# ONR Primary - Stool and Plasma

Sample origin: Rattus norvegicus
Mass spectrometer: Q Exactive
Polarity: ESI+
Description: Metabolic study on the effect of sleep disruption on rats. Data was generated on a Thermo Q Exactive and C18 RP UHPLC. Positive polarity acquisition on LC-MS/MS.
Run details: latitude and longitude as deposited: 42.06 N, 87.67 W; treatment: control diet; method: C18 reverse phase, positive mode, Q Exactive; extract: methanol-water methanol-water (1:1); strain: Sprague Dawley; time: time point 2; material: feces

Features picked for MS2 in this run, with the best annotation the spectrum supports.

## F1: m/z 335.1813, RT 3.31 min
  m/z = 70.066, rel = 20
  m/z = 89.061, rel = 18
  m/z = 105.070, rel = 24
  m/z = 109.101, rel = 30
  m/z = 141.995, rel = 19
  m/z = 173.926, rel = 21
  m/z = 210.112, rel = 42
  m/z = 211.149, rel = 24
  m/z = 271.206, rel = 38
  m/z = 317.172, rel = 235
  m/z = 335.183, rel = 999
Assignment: C14H27N2O7+ fits the precursor and fragments; [M+H]+ of C14H26N2O7. Structure not assigned.
Peaks:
- m/z 70.066 C4H8N+
- m/z 89.061 C4H9O2+
- m/z 105.070 C8H9+
- m/z 109.101 C8H13+
- m/z 210.112 C11H16NO3+ (loss of C3H11NO4)
- m/z 317.172 C14H25N2O6+ (loss of H2O)
- m/z 335.183 C14H27N2O7+ (precursor)

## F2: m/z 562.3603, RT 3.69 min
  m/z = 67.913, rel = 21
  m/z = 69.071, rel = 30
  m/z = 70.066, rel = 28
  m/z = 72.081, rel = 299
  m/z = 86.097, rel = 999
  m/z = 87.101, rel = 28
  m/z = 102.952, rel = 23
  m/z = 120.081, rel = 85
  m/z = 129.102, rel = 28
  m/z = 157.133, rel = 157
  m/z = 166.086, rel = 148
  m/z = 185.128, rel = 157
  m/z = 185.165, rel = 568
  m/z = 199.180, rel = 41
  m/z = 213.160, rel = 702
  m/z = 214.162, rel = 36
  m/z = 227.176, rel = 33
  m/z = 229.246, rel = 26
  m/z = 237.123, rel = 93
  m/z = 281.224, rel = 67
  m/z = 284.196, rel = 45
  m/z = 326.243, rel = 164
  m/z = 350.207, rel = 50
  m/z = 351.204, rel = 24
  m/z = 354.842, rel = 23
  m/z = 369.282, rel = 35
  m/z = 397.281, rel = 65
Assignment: Ion C29H48N5O6+, likely [M+H]+ of C29H47N5O6; structure open.
Peaks:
- m/z 72.081 C4H10N+
- m/z 86.097 C5H12N+
- m/z 120.081 C8H10N+
- m/z 157.133 C8H17N2O+
- m/z 185.128 C9H17N2O2+
- m/z 185.165 C10H21N2O+
- m/z 199.180 C11H23N2O+
- m/z 213.160 C11H21N2O2+
- m/z 237.123 C12H17N2O3+
- m/z 284.196 C14H26N3O3+
- m/z 350.207 C18H28N3O4+
- m/z 397.281 C20H37N4O4+ (loss of C9H11NO2)

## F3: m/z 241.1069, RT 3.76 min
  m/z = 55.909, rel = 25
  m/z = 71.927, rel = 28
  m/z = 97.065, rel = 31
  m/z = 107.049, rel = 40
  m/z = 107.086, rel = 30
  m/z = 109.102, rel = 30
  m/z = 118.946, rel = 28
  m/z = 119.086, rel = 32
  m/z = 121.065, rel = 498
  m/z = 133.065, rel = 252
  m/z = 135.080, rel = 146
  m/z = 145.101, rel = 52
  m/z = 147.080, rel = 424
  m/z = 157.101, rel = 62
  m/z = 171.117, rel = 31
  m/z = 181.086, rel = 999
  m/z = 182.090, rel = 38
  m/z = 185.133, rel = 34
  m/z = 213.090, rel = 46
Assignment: Ion C12H17O5+, likely [M+H]+ of C12H16O5; structure open.
Peaks:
- m/z 121.065 C8H9O+ (loss of C4H8O4)
- m/z 133.065 C9H9O+ (loss of C3H8O4)
- m/z 135.080 C9H11O+ (loss of C3H6O4)
- m/z 145.101 C11H13+ (loss of CH4O5)
- m/z 147.080 C10H11O+ (loss of C2H6O4)
- m/z 181.086 C10H13O3+ (loss of C2H4O2)

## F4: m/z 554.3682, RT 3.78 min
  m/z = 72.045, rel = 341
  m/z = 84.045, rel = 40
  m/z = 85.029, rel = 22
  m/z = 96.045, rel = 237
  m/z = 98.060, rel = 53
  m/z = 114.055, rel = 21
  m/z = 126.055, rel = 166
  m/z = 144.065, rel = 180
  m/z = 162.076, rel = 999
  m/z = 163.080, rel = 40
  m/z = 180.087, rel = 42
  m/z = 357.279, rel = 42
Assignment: Ion C30H52NO8+, likely [M+H]+ of C30H51NO8; structure open. Class: Steroids and steroid derivatives.
Peaks:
- m/z 72.045 C3H6NO+
- m/z 96.045 C5H6NO+
- m/z 98.060 C5H8NO+
- m/z 126.055 C6H8NO2+
- m/z 144.065 C6H10NO3+
- m/z 162.076 C6H12NO4+
- m/z 180.087 C6H14NO5+
- m/z 357.279 C24H37O2+ (loss of C6H15NO6)

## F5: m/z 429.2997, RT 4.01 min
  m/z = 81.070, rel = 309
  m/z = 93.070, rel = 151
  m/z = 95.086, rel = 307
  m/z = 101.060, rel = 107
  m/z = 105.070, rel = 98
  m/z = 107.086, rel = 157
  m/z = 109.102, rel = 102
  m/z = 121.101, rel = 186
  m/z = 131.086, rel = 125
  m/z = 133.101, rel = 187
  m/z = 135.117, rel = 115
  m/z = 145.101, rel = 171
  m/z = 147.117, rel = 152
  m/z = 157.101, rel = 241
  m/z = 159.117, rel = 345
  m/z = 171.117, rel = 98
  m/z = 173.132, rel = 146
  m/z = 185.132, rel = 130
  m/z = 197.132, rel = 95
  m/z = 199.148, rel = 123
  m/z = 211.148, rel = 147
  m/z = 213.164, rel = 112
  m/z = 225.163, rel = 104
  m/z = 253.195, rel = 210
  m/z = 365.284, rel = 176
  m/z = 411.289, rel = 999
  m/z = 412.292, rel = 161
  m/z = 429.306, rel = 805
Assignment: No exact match. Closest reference: 3-alpha-7-beta-12-keto, CC(CCC(=O)O)C1CCC2C3C(O)CC4CC(O)CCC4(C)C3CC(=O)C12C ([M+H-2H2O]+ 371.2581), shifted by +58.0419 (+C3H6O). That gives C27H41O4+. The formula is firmer than the structure.
Peaks:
- m/z 95.086 C7H11+
- m/z 105.070 C8H9+
- m/z 107.086 C8H11+
- m/z 121.101 C9H13+
- m/z 131.086 C10H11+
- m/z 133.101 C10H13+
- m/z 135.117 C10H15+
- m/z 145.101 C11H13+
- m/z 147.117 C11H15+
- m/z 157.101 C12H13+
- m/z 159.117 C12H15+
- m/z 171.117 C13H15+
- m/z 173.132 C13H17+
- m/z 185.132 C14H17+
- m/z 197.132 C15H17+
- m/z 199.148 C15H19+
- m/z 211.148 C16H19+
- m/z 213.164 C16H21+
- m/z 225.163 C17H21+
- m/z 253.195 C19H25+ (loss of C8H16O4)
- m/z 365.284 C26H37O+ (loss of CH2O2 + H2O)
- m/z 411.289 C27H39O3+ (loss of H2O)
